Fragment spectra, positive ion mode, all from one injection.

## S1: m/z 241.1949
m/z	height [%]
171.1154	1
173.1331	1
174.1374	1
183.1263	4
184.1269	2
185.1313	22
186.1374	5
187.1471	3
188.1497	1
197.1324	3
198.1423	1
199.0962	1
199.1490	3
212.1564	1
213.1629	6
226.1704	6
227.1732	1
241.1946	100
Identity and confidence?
Ion formula C18H25+; adduct and structure open. tR 7.2 min.
Fragment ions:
173.1331 C13H17+
185.1313 C14H17+
187.1471 C14H19+
197.1324 C15H17+
213.1629 C16H21+
226.1704 C17H22+•
241.1946 C18H25+ precursor

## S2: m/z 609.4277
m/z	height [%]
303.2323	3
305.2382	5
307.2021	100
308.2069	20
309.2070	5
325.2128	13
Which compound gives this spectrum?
Ion formula C40H58NaO3+; adduct and structure open. Another ion of the same compound would help confirm this. tR 7.8 min.
Fragment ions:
307.2021 C20H28NaO+
325.2128 C20H30NaO2+

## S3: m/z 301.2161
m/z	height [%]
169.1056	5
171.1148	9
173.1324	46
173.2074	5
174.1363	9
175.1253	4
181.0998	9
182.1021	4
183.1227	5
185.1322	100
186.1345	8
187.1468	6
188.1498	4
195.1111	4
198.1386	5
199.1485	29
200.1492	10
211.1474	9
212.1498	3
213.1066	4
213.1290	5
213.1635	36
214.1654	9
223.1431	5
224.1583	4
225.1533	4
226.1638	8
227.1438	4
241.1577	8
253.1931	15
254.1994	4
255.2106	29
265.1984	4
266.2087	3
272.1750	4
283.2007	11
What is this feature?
Ion C20H29O2+, likely [M+H]+ of C20H28O2; structure open. tR 7.2 min.
Possible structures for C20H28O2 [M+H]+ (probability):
dehydroabietic acid, CC(C)c1ccc2c(c1)CCC1C(C)(C(=O)O)CCCC21C: 11%
CC(C)c1ccc2c(c1)CC(O)C1C(C)(C=O)CCCC21C: 4%
CC(C)c1ccc2c(c1)CCC1C2(C)CCC(O)C1(C)C=O: 4%
other: 81%
Fragment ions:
173.1324 C13H17+
185.1322 C14H17+
199.1485 C15H19+
211.1474 C16H19+
213.1635 C16H21+
241.1577 C17H21O+
255.2106 C19H27+

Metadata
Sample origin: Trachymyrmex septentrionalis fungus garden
Mass spectrometer: maXis
Extract: dichloromethane/methanol
Method: C18 reversed phase, ESI, maXis Q-TOF
Material: fungus garden
Dataset: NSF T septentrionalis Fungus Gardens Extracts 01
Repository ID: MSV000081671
